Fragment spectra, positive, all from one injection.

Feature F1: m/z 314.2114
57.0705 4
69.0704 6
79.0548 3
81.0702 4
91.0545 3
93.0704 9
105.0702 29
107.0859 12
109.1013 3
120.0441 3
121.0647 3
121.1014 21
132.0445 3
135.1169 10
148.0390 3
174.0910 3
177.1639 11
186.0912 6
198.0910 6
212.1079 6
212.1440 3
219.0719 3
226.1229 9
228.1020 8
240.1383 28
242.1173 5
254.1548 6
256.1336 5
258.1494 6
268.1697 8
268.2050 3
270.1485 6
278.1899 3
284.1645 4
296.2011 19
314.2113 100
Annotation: Composition C20H28NO2+; not identified further. Estimated probability 0.98. Eluted at 5.4 min.
Annotated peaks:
m/z 57.0705 C4H9+
m/z 69.0704 C5H9+
m/z 79.0548 C6H7+
m/z 81.0702 C6H9+
m/z 91.0545 C7H7+
m/z 93.0704 C7H9+
m/z 105.0702 C8H9+
m/z 107.0859 C8H11+
m/z 109.1013 C8H13+
m/z 120.0441 C7H6NO+
m/z 121.0647 C8H9O+
m/z 121.1014 C9H13+
m/z 132.0445 C8H6NO+
m/z 135.1169 C10H15+
m/z 148.0390 C8H6NO2+
m/z 174.0910 C11H12NO+
m/z 177.1639 C13H21+
m/z 186.0912 C12H12NO+
m/z 198.0910 C13H12NO+
m/z 212.1079 C14H14NO+
m/z 212.1440 C15H18N+
m/z 226.1229 C15H16NO+
m/z 228.1020 C14H14NO2+
m/z 240.1383 C16H18NO+
m/z 242.1173 C15H16NO2+
m/z 254.1548 C17H20NO+
m/z 256.1336 C16H18NO2+
m/z 258.1494 C16H20NO2+
m/z 268.1697 C18H22NO+
m/z 284.1645 C18H22NO2+
m/z 296.2011 C20H26NO+
m/z 314.2113 C20H28NO2+ precursor

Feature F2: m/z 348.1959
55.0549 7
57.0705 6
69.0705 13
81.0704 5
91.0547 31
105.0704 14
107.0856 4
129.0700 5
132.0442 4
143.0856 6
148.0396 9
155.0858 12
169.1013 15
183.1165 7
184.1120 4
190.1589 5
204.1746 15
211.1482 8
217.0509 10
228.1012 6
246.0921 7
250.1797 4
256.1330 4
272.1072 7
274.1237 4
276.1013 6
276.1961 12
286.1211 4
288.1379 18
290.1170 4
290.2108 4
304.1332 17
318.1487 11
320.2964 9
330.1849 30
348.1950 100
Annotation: Composition C23H26NO2+; not identified further. Estimated probability 0.98. Eluted at 5.4 min.
Annotated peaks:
m/z 55.0549 C4H7+
m/z 57.0705 C4H9+
m/z 69.0705 C5H9+
m/z 81.0704 C6H9+
m/z 91.0547 C7H7+
m/z 105.0704 C8H9+
m/z 107.0856 C8H11+
m/z 129.0700 C10H9+
m/z 132.0442 C8H6NO+
m/z 143.0856 C11H11+
m/z 148.0396 C8H6NO2+
m/z 155.0858 C12H11+
m/z 169.1013 C13H13+
m/z 183.1165 C14H15+
m/z 184.1120 C13H14N+
m/z 190.1589 C13H20N+
m/z 211.1482 C16H19+
m/z 246.0921 C17H12NO+
m/z 256.1330 C16H18NO2+
m/z 274.1237 C19H16NO+
m/z 304.1332 C20H18NO2+
m/z 348.1950 C23H26NO2+ precursor

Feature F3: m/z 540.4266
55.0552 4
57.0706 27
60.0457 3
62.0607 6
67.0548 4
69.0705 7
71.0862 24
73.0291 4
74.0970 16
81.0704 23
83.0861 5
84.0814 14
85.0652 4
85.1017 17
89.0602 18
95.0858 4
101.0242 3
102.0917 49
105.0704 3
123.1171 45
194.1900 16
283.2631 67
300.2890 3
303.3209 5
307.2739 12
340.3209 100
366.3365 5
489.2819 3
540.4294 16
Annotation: Ion C31H58NO6+, likely [M+H]+ of C31H57NO6; structure open. Likely class: Fatty Acyls. Estimated probability 0.91. Eluted at 5.4 min.
Annotated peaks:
m/z 57.0706 C4H9+
m/z 62.0607 C2H8NO+
m/z 67.0548 C5H7+
m/z 69.0705 C5H9+
m/z 71.0862 C5H11+
m/z 73.0291 C3H5O2+
m/z 74.0970 C4H12N+
m/z 81.0704 C6H9+
m/z 83.0861 C6H11+
m/z 84.0814 C5H10N+
m/z 85.1017 C6H13+
m/z 102.0917 C5H12NO+
m/z 123.1171 C9H15+
m/z 194.1900 C13H24N+
m/z 283.2631 C18H35O2+
m/z 340.3209 C21H42NO2+
m/z 540.4294 C31H58NO6+ precursor
Chance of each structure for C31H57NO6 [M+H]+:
CCCCCCCCCCCCCCCC(=O)OCCN1C(C)(C)CC(OC(=O)CCC(=O)O)CC1(C)C (in silico) 0.23
not listed 0.77

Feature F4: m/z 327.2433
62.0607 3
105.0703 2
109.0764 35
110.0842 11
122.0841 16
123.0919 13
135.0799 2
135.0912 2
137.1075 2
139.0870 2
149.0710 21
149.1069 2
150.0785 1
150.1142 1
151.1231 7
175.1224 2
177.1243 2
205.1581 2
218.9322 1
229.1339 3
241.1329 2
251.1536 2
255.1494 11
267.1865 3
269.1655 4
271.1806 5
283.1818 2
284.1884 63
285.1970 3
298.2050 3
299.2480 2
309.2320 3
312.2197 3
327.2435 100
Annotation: Ion C21H31N2O+, likely [M+H]+ of C21H30N2O; structure open. Estimated probability 0.85. Eluted at 5.4 min.
Annotated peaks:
m/z 62.0607 C2H8NO+
m/z 109.0764 C6H9N2+
m/z 122.0841 C7H10N2+•
m/z 123.0919 C7H11N2+
m/z 149.0710 C8H9N2O+
m/z 151.1231 C9H15N2+
m/z 255.1494 C16H19N2O+
m/z 267.1865 C18H23N2+
m/z 269.1655 C17H21N2O+
m/z 271.1806 C17H23N2O+
m/z 284.1884 C18H24N2O+•
m/z 285.1970 C18H25N2O+
m/z 327.2435 C21H31N2O+ precursor
Chance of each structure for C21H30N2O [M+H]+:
Hydroxystenozole, CC12Cc3cn[nH]c3C=C1CCC1C2CCC2(C)C1CCC2(C)O 0.16
CCc1c(C)[nH]c(=O)c(NCC(C)C)c1Cc1cc(C)cc(C)c1 0.05
Cc1cc(C)cc(Cc2c(CC(C)C)c(C)[nH]c(=O)c2N(C)C)c1 0.05
4,5-bis[ethyl(propyl)amino]naphthalene-1-carbaldehyde, CCCN(CC)c1cccc2c(C=O)ccc(N(CC)CCC)c12 0.04
not listed 0.70

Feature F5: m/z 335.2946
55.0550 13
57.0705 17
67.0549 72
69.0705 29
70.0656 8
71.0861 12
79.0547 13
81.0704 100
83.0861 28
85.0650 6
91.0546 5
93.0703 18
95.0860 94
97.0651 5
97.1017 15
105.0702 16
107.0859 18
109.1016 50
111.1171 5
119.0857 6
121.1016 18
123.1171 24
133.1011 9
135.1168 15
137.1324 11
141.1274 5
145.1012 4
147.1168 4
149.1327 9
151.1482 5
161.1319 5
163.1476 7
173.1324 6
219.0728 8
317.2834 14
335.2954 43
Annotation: Composition C22H39O2+; not identified further. Likely class: Fatty Acyls. Estimated probability 1.00. Eluted at 5.4 min.
Annotated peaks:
m/z 55.0550 C4H7+
m/z 57.0705 C4H9+
m/z 67.0549 C5H7+
m/z 69.0705 C5H9+
m/z 71.0861 C5H11+
m/z 79.0547 C6H7+
m/z 81.0704 C6H9+
m/z 83.0861 C6H11+
m/z 85.0650 C5H9O+
m/z 91.0546 C7H7+
m/z 93.0703 C7H9+
m/z 95.0860 C7H11+
m/z 97.0651 C6H9O+
m/z 97.1017 C7H13+
m/z 105.0702 C8H9+
m/z 107.0859 C8H11+
m/z 109.1016 C8H13+
m/z 111.1171 C8H15+
m/z 119.0857 C9H11+
m/z 121.1016 C9H13+
m/z 123.1171 C9H15+
m/z 133.1011 C10H13+
m/z 135.1168 C10H15+
m/z 137.1324 C10H17+
m/z 141.1274 C9H17O+
m/z 145.1012 C11H13+
m/z 147.1168 C11H15+
m/z 149.1327 C11H17+
m/z 151.1482 C11H19+
m/z 163.1476 C12H19+
m/z 173.1324 C13H17+
m/z 335.2954 C22H39O2+ precursor

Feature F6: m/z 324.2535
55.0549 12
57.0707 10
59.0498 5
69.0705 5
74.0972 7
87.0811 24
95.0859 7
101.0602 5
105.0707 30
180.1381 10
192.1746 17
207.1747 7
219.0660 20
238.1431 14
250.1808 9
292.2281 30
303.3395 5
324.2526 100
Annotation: Composition C19H34NO3+; not identified further. Estimated probability 1.00. Eluted at 5.5 min.
Annotated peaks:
m/z 55.0549 C4H7+
m/z 57.0707 C4H9+
m/z 59.0498 C3H7O+
m/z 69.0705 C5H9+
m/z 74.0972 C4H12N+
m/z 87.0811 C5H11O+
m/z 95.0859 C7H11+
m/z 101.0602 C5H9O2+
m/z 105.0707 C8H9+
m/z 180.1381 C11H18NO+
m/z 192.1746 C13H22N+
m/z 207.1747 C14H23O+
m/z 250.1808 C15H24NO2+
m/z 292.2281 C18H30NO2+
m/z 324.2526 C19H34NO3+ precursor

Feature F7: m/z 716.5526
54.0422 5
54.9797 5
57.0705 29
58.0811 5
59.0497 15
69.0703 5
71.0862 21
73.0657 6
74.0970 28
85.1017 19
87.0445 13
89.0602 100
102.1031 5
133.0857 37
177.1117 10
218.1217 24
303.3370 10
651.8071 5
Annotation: Composition C36H78NO12+; not identified further. Likely class: Organooxygen compounds. Estimated probability 0.96. Eluted at 5.5 min.
Annotated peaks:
m/z 57.0705 C4H9+
m/z 59.0497 C3H7O+
m/z 69.0703 C5H9+
m/z 71.0862 C5H11+
m/z 73.0657 C4H9O+
m/z 85.1017 C6H13+
m/z 87.0445 C4H7O2+
m/z 89.0602 C4H9O2+
m/z 133.0857 C6H13O3+
m/z 177.1117 C8H17O4+

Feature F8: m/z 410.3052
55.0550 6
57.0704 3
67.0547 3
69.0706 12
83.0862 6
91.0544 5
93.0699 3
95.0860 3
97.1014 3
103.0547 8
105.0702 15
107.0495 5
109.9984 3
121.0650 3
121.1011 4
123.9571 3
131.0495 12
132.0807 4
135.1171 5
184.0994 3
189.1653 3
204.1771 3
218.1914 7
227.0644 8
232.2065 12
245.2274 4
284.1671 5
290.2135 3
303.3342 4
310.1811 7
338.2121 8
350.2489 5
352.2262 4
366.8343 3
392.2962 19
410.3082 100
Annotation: Composition C27H40NO2+; not identified further. Estimated probability 0.98. Eluted at 5.5 min.
Annotated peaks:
m/z 55.0550 C4H7+
m/z 57.0704 C4H9+
m/z 67.0547 C5H7+
m/z 69.0706 C5H9+
m/z 83.0862 C6H11+
m/z 91.0544 C7H7+
m/z 93.0699 C7H9+
m/z 95.0860 C7H11+
m/z 97.1014 C7H13+
m/z 103.0547 C8H7+
m/z 105.0702 C8H9+
m/z 107.0495 C7H7O+
m/z 121.0650 C8H9O+
m/z 121.1011 C9H13+
m/z 131.0495 C9H7O+
m/z 132.0807 C9H10N+
m/z 135.1171 C10H15+
m/z 189.1653 C14H21+
m/z 218.1914 C15H24N+
m/z 232.2065 C16H26N+
m/z 245.2274 C18H29+
m/z 310.1811 C20H24NO2+
m/z 338.2121 C22H28NO2+
m/z 350.2489 C24H32NO+
m/z 392.2962 C27H38NO+
m/z 410.3082 C27H40NO2+ precursor

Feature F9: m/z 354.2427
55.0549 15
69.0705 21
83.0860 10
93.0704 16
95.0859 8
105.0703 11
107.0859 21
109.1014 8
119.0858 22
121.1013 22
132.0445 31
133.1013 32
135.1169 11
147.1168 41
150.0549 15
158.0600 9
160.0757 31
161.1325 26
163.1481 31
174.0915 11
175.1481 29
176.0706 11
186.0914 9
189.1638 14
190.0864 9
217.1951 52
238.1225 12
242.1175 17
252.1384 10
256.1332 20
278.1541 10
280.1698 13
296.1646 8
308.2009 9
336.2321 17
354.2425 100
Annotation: Composition C23H32NO2+; not identified further. Estimated probability 0.96. Eluted at 5.5 min.
Annotated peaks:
m/z 55.0549 C4H7+
m/z 69.0705 C5H9+
m/z 83.0860 C6H11+
m/z 93.0704 C7H9+
m/z 95.0859 C7H11+
m/z 105.0703 C8H9+
m/z 107.0859 C8H11+
m/z 109.1014 C8H13+
m/z 119.0858 C9H11+
m/z 121.1013 C9H13+
m/z 132.0445 C8H6NO+
m/z 133.1013 C10H13+
m/z 135.1169 C10H15+
m/z 147.1168 C11H15+
m/z 150.0549 C8H8NO2+
m/z 158.0600 C10H8NO+
m/z 160.0757 C10H10NO+
m/z 161.1325 C12H17+
m/z 163.1481 C12H19+
m/z 174.0915 C11H12NO+
m/z 175.1481 C13H19+
m/z 176.0706 C10H10NO2+
m/z 186.0914 C12H12NO+
m/z 189.1638 C14H21+
m/z 190.0864 C11H12NO2+
m/z 217.1951 C16H25+
m/z 238.1225 C16H16NO+
m/z 242.1175 C15H16NO2+
m/z 252.1384 C17H18NO+
m/z 256.1332 C16H18NO2+
m/z 280.1698 C19H22NO+
m/z 296.1646 C19H22NO2+
m/z 308.2009 C21H26NO+
m/z 354.2425 C23H32NO2+ precursor

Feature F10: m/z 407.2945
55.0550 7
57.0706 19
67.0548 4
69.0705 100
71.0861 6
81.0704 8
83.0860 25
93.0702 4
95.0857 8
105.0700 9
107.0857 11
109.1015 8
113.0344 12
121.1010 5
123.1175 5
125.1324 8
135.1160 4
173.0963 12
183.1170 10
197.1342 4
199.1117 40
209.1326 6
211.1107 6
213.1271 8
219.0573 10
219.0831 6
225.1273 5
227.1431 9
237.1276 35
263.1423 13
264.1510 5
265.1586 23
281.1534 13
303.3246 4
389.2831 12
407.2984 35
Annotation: Composition C28H39O2+; not identified further. Estimated probability 0.97. Eluted at 5.5 min.
Annotated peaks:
m/z 55.0550 C4H7+
m/z 57.0706 C4H9+
m/z 67.0548 C5H7+
m/z 69.0705 C5H9+
m/z 71.0861 C5H11+
m/z 81.0704 C6H9+
m/z 83.0860 C6H11+
m/z 95.0857 C7H11+
m/z 105.0700 C8H9+
m/z 107.0857 C8H11+
m/z 109.1015 C8H13+
m/z 121.1010 C9H13+
m/z 123.1175 C9H15+
m/z 125.1324 C9H17+
m/z 173.0963 C12H13O+
m/z 183.1170 C14H15+
m/z 199.1117 C14H15O+
m/z 209.1326 C16H17+
m/z 213.1271 C15H17O+
m/z 225.1273 C16H17O+
m/z 227.1431 C16H19O+
m/z 237.1276 C17H17O+
m/z 265.1586 C19H21O+
m/z 407.2984 C28H39O2+ precursor

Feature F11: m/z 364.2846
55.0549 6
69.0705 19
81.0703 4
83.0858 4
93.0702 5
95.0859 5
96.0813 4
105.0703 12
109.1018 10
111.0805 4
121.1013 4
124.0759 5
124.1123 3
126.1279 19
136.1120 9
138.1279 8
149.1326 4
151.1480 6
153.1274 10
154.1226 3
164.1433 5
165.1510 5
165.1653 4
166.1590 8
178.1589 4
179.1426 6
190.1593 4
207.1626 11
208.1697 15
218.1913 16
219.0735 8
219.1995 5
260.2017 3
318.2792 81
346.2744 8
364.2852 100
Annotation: Composition C22H38NO3+; not identified further. Estimated probability 0.99. Eluted at 5.5 min.
Annotated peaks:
m/z 55.0549 C4H7+
m/z 69.0705 C5H9+
m/z 81.0703 C6H9+
m/z 83.0858 C6H11+
m/z 93.0702 C7H9+
m/z 95.0859 C7H11+
m/z 96.0813 C6H10N+
m/z 105.0703 C8H9+
m/z 109.1018 C8H13+
m/z 111.0805 C7H11O+
m/z 121.1013 C9H13+
m/z 124.0759 C7H10NO+
m/z 124.1123 C8H14N+
m/z 126.1279 C8H16N+
m/z 136.1120 C9H14N+
m/z 138.1279 C9H16N+
m/z 149.1326 C11H17+
m/z 151.1480 C11H19+
m/z 153.1274 C10H17O+
m/z 164.1433 C11H18N+
m/z 166.1590 C11H20N+
m/z 178.1589 C12H20N+
m/z 179.1426 C12H19O+
m/z 190.1593 C13H20N+
m/z 207.1626 C13H21NO+•
m/z 208.1697 C13H22NO+
m/z 218.1913 C15H24N+
m/z 318.2792 C21H36NO+
m/z 346.2744 C22H36NO2+
m/z 364.2852 C22H38NO3+ precursor

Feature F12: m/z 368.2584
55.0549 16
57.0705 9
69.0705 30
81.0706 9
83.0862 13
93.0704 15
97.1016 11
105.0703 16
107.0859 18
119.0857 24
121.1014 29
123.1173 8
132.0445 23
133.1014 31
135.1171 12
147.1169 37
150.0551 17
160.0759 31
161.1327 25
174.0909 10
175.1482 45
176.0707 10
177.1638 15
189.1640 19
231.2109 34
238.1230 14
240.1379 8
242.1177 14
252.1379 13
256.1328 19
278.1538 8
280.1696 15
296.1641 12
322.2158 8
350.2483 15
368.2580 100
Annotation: Composition C24H34NO2+; not identified further. Estimated probability 1.00. Eluted at 5.6 min.
Annotated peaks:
m/z 55.0549 C4H7+
m/z 57.0705 C4H9+
m/z 69.0705 C5H9+
m/z 81.0706 C6H9+
m/z 83.0862 C6H11+
m/z 93.0704 C7H9+
m/z 97.1016 C7H13+
m/z 105.0703 C8H9+
m/z 107.0859 C8H11+
m/z 119.0857 C9H11+
m/z 121.1014 C9H13+
m/z 123.1173 C9H15+
m/z 132.0445 C8H6NO+
m/z 133.1014 C10H13+
m/z 135.1171 C10H15+
m/z 147.1169 C11H15+
m/z 150.0551 C8H8NO2+
m/z 160.0759 C10H10NO+
m/z 161.1327 C12H17+
m/z 174.0909 C11H12NO+
m/z 175.1482 C13H19+
m/z 176.0707 C10H10NO2+
m/z 177.1638 C13H21+
m/z 189.1640 C14H21+
m/z 231.2109 C17H27+
m/z 238.1230 C16H16NO+
m/z 242.1177 C15H16NO2+
m/z 280.1696 C19H22NO+
m/z 350.2483 C24H32NO+
m/z 368.2580 C24H34NO2+ precursor

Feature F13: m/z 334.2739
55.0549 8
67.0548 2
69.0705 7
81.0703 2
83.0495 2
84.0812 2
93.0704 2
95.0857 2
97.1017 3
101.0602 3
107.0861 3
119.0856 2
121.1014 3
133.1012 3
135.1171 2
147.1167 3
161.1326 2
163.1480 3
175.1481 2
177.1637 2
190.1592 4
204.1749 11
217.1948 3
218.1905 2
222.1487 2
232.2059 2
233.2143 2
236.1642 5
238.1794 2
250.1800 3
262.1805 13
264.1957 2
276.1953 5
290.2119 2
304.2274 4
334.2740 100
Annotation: Composition C21H36NO2+; not identified further. Estimated probability 0.98. Eluted at 5.6 min.
Annotated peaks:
m/z 55.0549 C4H7+
m/z 67.0548 C5H7+
m/z 69.0705 C5H9+
m/z 81.0703 C6H9+
m/z 83.0495 C5H7O+
m/z 84.0812 C5H10N+
m/z 93.0704 C7H9+
m/z 95.0857 C7H11+
m/z 97.1017 C7H13+
m/z 101.0602 C5H9O2+
m/z 107.0861 C8H11+
m/z 119.0856 C9H11+
m/z 121.1014 C9H13+
m/z 133.1012 C10H13+
m/z 135.1171 C10H15+
m/z 147.1167 C11H15+
m/z 161.1326 C12H17+
m/z 163.1480 C12H19+
m/z 175.1481 C13H19+
m/z 177.1637 C13H21+
m/z 190.1592 C13H20N+
m/z 204.1749 C14H22N+
m/z 217.1948 C16H25+
m/z 218.1905 C15H24N+
m/z 222.1487 C13H20NO2+
m/z 232.2059 C16H26N+
m/z 233.2143 C16H27N+•
m/z 236.1642 C14H22NO2+
m/z 250.1800 C15H24NO2+
m/z 262.1805 C16H24NO2+
m/z 264.1957 C16H26NO2+
m/z 290.2119 C18H28NO2+
m/z 304.2274 C19H30NO2+
m/z 334.2740 C21H36NO2+ precursor

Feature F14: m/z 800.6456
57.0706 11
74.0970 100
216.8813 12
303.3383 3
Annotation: Not annotated. Eluted at 5.7 min.

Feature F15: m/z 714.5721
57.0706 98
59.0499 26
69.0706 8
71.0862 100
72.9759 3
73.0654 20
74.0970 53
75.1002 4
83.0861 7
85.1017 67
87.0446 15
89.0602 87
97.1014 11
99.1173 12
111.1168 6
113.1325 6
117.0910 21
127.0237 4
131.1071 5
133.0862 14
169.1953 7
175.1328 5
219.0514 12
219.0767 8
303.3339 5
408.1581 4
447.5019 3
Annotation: Composition C37H80NO11+; not identified further. Likely class: Organooxygen compounds. Estimated probability 0.99. Eluted at 5.7 min.
Annotated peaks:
m/z 57.0706 C4H9+
m/z 59.0499 C3H7O+
m/z 69.0706 C5H9+
m/z 71.0862 C5H11+
m/z 73.0654 C4H9O+
m/z 83.0861 C6H11+
m/z 85.1017 C6H13+
m/z 87.0446 C4H7O2+
m/z 97.1014 C7H13+
m/z 99.1173 C7H15+
m/z 111.1168 C8H15+
m/z 113.1325 C8H17+
m/z 117.0910 C6H13O2+
m/z 131.1071 C7H15O2+
m/z 169.1953 C12H25+
m/z 175.1328 C9H19O3+
m/z 219.0514 C8H11O7+

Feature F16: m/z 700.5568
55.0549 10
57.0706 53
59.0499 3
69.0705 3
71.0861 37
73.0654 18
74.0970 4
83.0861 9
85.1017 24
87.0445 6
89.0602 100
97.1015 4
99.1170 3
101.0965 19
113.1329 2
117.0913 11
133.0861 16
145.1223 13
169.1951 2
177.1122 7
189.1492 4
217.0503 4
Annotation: Ion C36H78NO11+, likely [M+NH4]+ of C36H74O11; structure open. Likely class: Organooxygen compounds. Estimated probability 0.97. Eluted at 5.7 min.
Annotated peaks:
m/z 55.0549 C4H7+
m/z 57.0706 C4H9+
m/z 71.0861 C5H11+
m/z 73.0654 C4H9O+
m/z 83.0861 C6H11+
m/z 85.1017 C6H13+
m/z 87.0445 C4H7O2+
m/z 89.0602 C4H9O2+
m/z 101.0965 C6H13O+
m/z 117.0913 C6H13O2+
m/z 133.0861 C6H13O3+
m/z 145.1223 C8H17O2+
m/z 177.1122 C8H17O4+
Chance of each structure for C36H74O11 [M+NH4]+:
CCCCCCCCCCCCCCCCOCCOCCOCCOCCOCCOCCOCCOCCOCCOCCO 0.51
not listed 0.49

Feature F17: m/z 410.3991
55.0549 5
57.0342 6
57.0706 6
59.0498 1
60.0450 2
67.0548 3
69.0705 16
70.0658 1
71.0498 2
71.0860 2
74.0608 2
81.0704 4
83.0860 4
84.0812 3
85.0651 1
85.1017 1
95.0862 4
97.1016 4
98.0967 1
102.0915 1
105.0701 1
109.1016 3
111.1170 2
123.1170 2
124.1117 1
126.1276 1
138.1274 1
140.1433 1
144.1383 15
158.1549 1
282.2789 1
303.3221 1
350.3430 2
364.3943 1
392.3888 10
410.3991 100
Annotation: Ion C26H52NO2+, likely [M+H]+ of C26H51NO2; structure open. Estimated probability 0.85. Eluted at 5.7 min.
Annotated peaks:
m/z 55.0549 C4H7+
m/z 57.0342 C3H5O+
m/z 57.0706 C4H9+
m/z 59.0498 C3H7O+
m/z 60.0450 C2H6NO+
m/z 67.0548 C5H7+
m/z 69.0705 C5H9+
m/z 70.0658 C4H8N+
m/z 71.0498 C4H7O+
m/z 71.0860 C5H11+
m/z 74.0608 C3H8NO+
m/z 81.0704 C6H9+
m/z 83.0860 C6H11+
m/z 84.0812 C5H10N+
m/z 85.0651 C5H9O+
m/z 85.1017 C6H13+
m/z 95.0862 C7H11+
m/z 97.1016 C7H13+
m/z 98.0967 C6H12N+
m/z 102.0915 C5H12NO+
m/z 105.0701 C8H9+
m/z 109.1016 C8H13+
m/z 111.1170 C8H15+
m/z 123.1170 C9H15+
m/z 124.1117 C8H14N+
m/z 126.1276 C8H16N+
m/z 138.1274 C9H16N+
m/z 140.1433 C9H18N+
m/z 144.1383 C8H18NO+
m/z 282.2789 C18H36NO+
m/z 350.3430 C23H44NO+
m/z 392.3888 C26H50NO+
m/z 410.3991 C26H52NO2+ precursor

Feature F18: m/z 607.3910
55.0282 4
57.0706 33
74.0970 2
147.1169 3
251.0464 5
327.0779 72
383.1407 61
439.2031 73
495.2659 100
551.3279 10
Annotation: Ion C38H56O4P+, likely [M+H]+ of C38H55O4P; structure open. Likely class: Organic phosphoric acids and derivatives. Estimated probability 0.97. Eluted at 5.7 min.
Annotated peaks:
m/z 57.0706 C4H9+
m/z 383.1407 C22H24O4P+
m/z 495.2659 C30H40O4P+
Chance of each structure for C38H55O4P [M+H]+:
CC(C)(C)c1ccc(OP(=O)(Oc2ccc(C(C)(C)C)cc2C(C)(C)C)Oc2ccc(C(C)(C)C)cc2C(C)(C)C)cc1 (in silico) 0.15
(2-tert-butylphenyl) bis(2,4-ditert-butylphenyl) phosphate, CC(C)(C)c1ccc(OP(=O)(Oc2ccccc2C(C)(C)C)Oc2ccc(C(C)(C)C)cc2C(C)(C)C)c(C(C)(C)C)c1 0.14
not listed 0.71

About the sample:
Organism or sample type: Staphylococcus
Mass spectrometer: Q Exactive HF
Preparation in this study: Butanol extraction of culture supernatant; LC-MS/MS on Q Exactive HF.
Sample: medium: BHI
Data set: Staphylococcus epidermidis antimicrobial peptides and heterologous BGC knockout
